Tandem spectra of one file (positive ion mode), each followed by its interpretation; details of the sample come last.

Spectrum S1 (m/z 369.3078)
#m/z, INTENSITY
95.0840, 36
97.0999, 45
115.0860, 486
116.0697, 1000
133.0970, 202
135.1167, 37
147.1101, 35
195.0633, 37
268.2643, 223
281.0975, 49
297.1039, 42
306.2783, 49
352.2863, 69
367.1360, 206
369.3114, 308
C21H41N2O3+; most likely C21H40N2O3 as [M+H]+. No structure assigned. Class: Carboxylic acids and derivatives. Confidence 0.94. Eluted at 562 s.
Peaks:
  m/z 97.0999 C7H13+
  m/z 115.0860 C5H11N2O+
  m/z 116.0697 C5H10NO2+
  m/z 133.0970 C5H13N2O2+
  m/z 268.2643 C17H34NO+
  m/z 306.2783 C20H36NO+
  m/z 352.2863 C21H38NO3+
  m/z 369.3114 precursor

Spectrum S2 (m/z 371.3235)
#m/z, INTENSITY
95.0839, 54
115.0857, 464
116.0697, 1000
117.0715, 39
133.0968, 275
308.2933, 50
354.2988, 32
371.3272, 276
Composition C21H43N2O3+; not identified further. Confidence 1.00. Eluted at 604 s.
Peaks:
  m/z 95.0839 C7H11+
  m/z 115.0857 C5H11N2O+
  m/z 116.0697 C5H10NO2+
  m/z 133.0968 C5H13N2O2+
  m/z 308.2933 C20H38NO+
  m/z 371.3272 precursor

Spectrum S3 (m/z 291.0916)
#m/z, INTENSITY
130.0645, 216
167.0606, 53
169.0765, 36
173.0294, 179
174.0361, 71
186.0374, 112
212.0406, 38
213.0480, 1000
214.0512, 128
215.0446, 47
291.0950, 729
C18H15N2S+; most likely C18H14N2S as [M+H]+. No structure assigned. Class: Indoles and derivatives. Confidence 1.00. Eluted at 557 s.
Ranked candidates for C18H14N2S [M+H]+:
  2-benzyl-4-(1H-indol-3-yl)-1,3-thiazole, c1ccc(Cc2nc(-c3c[nH]c4ccccc34)cs2)cc1: 0.44
  something else: 0.56
Peaks:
  m/z 130.0645 C9H8N+
  m/z 167.0606 C11H7N2+
  m/z 174.0361 C10H8NS+
  m/z 186.0374 C11H8NS+
  m/z 213.0480 C12H9N2S+
  m/z 291.0950 precursor

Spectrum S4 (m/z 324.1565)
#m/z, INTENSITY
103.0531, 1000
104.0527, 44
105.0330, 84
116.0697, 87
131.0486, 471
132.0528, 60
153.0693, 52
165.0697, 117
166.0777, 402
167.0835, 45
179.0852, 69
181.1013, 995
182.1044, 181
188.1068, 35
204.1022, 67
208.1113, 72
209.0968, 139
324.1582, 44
Formula only (level 4): C20H21NO3, [M+H]+. Eluted at 564 s.
Peaks:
  m/z 103.0531 C8H7+
  m/z 105.0330 C7H5O+
  m/z 116.0697 C5H10NO2+
  m/z 131.0486 C9H7O+
  m/z 153.0693 C12H9+
  m/z 165.0697 C13H9+
  m/z 179.0852 C14H11+
  m/z 181.1013 C14H13+
  m/z 204.1022 C12H14NO2+
  m/z 208.1113 C15H14N+
  m/z 209.0968 C15H13O+
  m/z 324.1582 precursor

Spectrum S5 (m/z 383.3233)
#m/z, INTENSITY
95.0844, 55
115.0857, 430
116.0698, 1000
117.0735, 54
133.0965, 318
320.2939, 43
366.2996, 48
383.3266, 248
C22H43N2O3+; most likely C22H42N2O3 as [M+H]+. No structure assigned. Class: Carboxylic acids and derivatives. Confidence 0.99. Eluted at 594 s.
Peaks:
  m/z 95.0844 C7H11+
  m/z 115.0857 C5H11N2O+
  m/z 116.0698 C5H10NO2+
  m/z 133.0965 C5H13N2O2+
  m/z 320.2939 C21H38NO+
  m/z 366.2996 C22H40NO3+
  m/z 383.3266 precursor

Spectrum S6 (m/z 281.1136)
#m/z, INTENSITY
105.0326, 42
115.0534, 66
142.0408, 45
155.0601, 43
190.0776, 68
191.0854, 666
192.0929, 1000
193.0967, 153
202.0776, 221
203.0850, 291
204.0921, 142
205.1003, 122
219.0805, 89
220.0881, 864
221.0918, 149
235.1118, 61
Best formula C18H16O3 as [M+H]+; not identified further. Eluted at 571 s.
Peaks:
  m/z 105.0326 C7H5O+
  m/z 115.0534 C9H7+
  m/z 191.0854 C15H11+
  m/z 203.0850 C16H11+
  m/z 205.1003 C16H13+
  m/z 219.0805 C16H11O+
  m/z 235.1118 C17H15O+

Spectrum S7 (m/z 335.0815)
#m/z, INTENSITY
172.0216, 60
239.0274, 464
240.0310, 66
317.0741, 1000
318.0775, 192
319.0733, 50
C19H15N2O2S+; most likely C19H14N2O2S as [M+H]+. No structure assigned. Confidence 0.95. Eluted at 510 s.
Peaks:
  m/z 172.0216 C10H6NS+
  m/z 239.0274 C13H7N2OS+
  m/z 317.0741 C19H13N2OS+

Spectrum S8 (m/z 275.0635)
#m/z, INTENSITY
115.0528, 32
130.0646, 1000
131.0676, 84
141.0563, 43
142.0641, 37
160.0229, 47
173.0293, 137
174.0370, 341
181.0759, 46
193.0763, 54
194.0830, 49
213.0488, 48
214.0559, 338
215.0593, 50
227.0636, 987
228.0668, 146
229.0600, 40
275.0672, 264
Ion C13H11N2O5+; neutral C13H10N2O5, RDBE 10; structure open. Eluted at 500 s.
Peaks:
  m/z 130.0646 C9H8N+
  m/z 160.0229 C5H6NO5+
  m/z 275.0672 precursor

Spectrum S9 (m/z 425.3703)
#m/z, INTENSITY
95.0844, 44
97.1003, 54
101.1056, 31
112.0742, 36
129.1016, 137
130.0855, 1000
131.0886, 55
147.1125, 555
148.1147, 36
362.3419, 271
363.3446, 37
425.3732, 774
C25H49N2O3+; most likely C25H48N2O3 as [M+H]+. No structure assigned. Class: Carboxylic acids and derivatives. Confidence 0.89. Eluted at 659 s.
Peaks:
  m/z 95.0844 C7H11+
  m/z 97.1003 C7H13+
  m/z 129.1016 C6H13N2O+
  m/z 130.0855 C6H12NO2+
  m/z 147.1125 C6H15N2O2+
  m/z 362.3419 C24H44NO+
  m/z 425.3732 precursor

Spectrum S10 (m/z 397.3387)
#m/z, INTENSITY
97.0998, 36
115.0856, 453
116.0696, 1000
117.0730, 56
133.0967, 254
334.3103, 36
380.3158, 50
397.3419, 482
C23H45N2O3+; most likely C23H44N2O3 as [M+H]+. No structure assigned. Class: Carboxylic acids and derivatives. Confidence 1.00. Eluted at 618 s.
Peaks:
  m/z 115.0856 C5H11N2O+
  m/z 116.0696 C5H10NO2+
  m/z 133.0967 C5H13N2O2+
  m/z 380.3158 C23H42NO3+
  m/z 397.3419 precursor

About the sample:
Organism or sample type: Photorhabdus or Xenorhabdus
Instrument: impact
Preparation in this study: Bacterial cultures grown in two media, extracted with methanol, analysed by LC-MS/MS on a Bruker impact qTOF.
Method: Bruker impact qTOF LC-MS/MS
Extract: methanol
Material: bacterial culture extract
Data set: PhotoXeno Thai screen
